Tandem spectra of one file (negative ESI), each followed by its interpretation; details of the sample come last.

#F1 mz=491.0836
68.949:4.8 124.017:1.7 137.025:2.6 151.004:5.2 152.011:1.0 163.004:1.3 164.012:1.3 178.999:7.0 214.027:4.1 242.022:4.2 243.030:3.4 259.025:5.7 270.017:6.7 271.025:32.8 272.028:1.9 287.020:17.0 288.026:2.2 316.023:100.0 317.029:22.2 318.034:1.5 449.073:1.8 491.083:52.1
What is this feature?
Ion C22H19O13-, likely [M-H]- of C22H20O13; structure open. Class: Flavonoids. Confidence 0.99. CE 27.5.
Peaks: m/z 259.025 C13H7O6-; m/z 316.023 C15H8O8-•; m/z 491.083 C22H19O13- precursor

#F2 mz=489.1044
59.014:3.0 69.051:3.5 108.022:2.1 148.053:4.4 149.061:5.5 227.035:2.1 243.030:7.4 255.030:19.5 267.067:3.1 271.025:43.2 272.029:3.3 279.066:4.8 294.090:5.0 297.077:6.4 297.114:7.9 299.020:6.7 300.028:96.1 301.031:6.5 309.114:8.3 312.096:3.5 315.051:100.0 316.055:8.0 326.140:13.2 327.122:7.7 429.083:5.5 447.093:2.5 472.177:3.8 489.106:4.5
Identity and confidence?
Ion C23H21O12-, likely [M-H]- of C23H22O12; structure open. Class: Flavonoids. Confidence 0.99. CE 27.5.
Peaks: m/z 149.061 C9H9O2-; m/z 243.030 C13H7O5-; m/z 279.066 C17H11O4-; m/z 297.077 C17H13O5-; m/z 297.114 C18H17O4-; m/z 300.028 C15H8O7-•; m/z 309.114 C19H17O4-; m/z 315.051 C16H11O7-; m/z 429.083 C21H17O10-; m/z 489.106 C23H21O12- precursor

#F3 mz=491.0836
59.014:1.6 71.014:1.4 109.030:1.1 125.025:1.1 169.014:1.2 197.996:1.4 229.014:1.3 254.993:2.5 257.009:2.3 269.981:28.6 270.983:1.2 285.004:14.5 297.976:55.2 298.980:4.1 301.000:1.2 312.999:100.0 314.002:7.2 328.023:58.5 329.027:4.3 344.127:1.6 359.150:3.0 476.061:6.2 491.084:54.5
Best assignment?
Ion C22H19O13-, likely [M-H]- of C22H20O13; structure open. Class: Tannins. Confidence 0.99. CE 27.5.
Structure candidates for C22H20O13 [M-H]-, most likely first: 0.20 3,3'-Di-O-Methylellagic Acid 4'-Glucoside, COc1c(O)cc2c(=O)oc3c(OC)c(OC4OC(CO)C(O)C(O)C4O)cc4c(=O)oc1c2c34; 0.03 COc1cc2c(=O)oc3c(OC)c(OC4OC(CO)C(O)C(O)C4O)cc4c(=O)oc(c1O)c2c34 (in silico); 0.03 COc1c(O)cc2c(=O)oc3c(OC)c(OC4OC(OC)C(O)C(O)C4O)cc4c(=O)oc1c2c34; 0.74 none of these

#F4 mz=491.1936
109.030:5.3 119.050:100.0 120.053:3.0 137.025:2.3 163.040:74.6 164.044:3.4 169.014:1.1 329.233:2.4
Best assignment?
Ion C25H31O10-, likely [M-H]- of C25H32O10; structure open. Confidence 0.94. CE 27.5.
Peaks: m/z 109.030 C6H5O2-; m/z 119.050 C8H7O-; m/z 163.040 C9H7O3-

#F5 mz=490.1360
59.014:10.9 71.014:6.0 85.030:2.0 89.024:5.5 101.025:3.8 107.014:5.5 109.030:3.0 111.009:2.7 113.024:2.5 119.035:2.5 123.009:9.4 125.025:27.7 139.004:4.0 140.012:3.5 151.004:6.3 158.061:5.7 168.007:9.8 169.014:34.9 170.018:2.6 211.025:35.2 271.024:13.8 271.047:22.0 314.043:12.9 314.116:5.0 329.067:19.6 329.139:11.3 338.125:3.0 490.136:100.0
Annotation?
Best ion formula, uncertain: C23H24NO11-. Confidence 0.69. CE 27.5.
Peaks: m/z 59.014 C2H3O2-; m/z 71.014 C3H3O2-; m/z 85.030 C4H5O2-; m/z 89.024 C3H5O3-; m/z 101.025 C4H5O3-; m/z 109.030 C6H5O2-; m/z 111.009 C5H3O3-; m/z 113.024 C5H5O3-; m/z 119.035 C4H7O4-; m/z 125.025 C6H5O3-; m/z 158.061 C10H8NO-; m/z 168.007 C7H4O5-•; m/z 169.014 C7H5O5-; m/z 211.025 C9H7O6-; m/z 271.047 C11H11O8-; m/z 314.043 C16H10O7-•; m/z 314.116 C18H18O5-•; m/z 329.067 C17H13O7-; m/z 329.139 C19H21O5-; m/z 338.125 C16H20NO7-; m/z 490.136 C23H24NO11- precursor

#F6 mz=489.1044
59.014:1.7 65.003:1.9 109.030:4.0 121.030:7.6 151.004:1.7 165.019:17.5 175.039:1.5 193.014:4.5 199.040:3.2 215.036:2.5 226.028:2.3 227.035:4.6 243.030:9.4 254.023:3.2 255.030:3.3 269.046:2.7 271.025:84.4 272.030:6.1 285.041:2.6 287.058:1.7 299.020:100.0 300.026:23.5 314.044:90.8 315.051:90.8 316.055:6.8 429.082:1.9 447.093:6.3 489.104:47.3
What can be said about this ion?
Ion C23H21O12-, likely [M-H]- of C23H22O12; structure open. Class: Flavonoids. Confidence 1.00. CE 27.5.
Peaks: m/z 109.030 C6H5O2-; m/z 121.030 C7H5O2-; m/z 165.019 C8H5O4-; m/z 193.014 C9H5O5-; m/z 227.035 C13H7O4-; m/z 243.030 C13H7O5-; m/z 314.044 C16H10O7-•; m/z 315.051 C16H11O7-; m/z 447.093 C21H19O11-; m/z 489.104 C23H21O12- precursor

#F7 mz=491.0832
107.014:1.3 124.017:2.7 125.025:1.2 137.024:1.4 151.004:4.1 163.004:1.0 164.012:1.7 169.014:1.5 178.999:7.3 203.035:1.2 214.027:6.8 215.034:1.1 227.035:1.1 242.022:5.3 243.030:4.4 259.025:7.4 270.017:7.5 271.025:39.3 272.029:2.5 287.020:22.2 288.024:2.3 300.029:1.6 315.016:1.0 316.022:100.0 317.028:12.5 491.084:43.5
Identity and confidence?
Ion C22H19O13-, likely [M-H]- of C22H20O13; structure open. Class: Flavonoids. Confidence 0.99. CE 27.5.
Peaks: m/z 243.030 C13H7O5-; m/z 259.025 C13H7O6-; m/z 316.022 C15H8O8-•; m/z 491.084 C22H19O13- precursor

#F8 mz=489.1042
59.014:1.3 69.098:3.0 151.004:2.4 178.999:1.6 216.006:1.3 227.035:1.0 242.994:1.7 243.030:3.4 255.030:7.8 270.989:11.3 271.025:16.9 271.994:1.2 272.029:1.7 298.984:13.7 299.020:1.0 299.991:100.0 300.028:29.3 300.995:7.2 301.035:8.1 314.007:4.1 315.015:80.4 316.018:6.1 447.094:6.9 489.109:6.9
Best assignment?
Ion C23H21O12-, likely [M-H]- of C23H22O12; structure open. Confidence 0.97. CE 27.5.
Peaks: m/z 300.028 C15H8O7-•; m/z 447.094 C21H19O11-; m/z 489.109 C23H21O12- precursor

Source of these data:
Source given for the study: Persicaria chinensis
Mass spectrometer: Q Exactive
Project: Reference metabolome of Persicaria chinensis, several tissues, redundant spectra removed
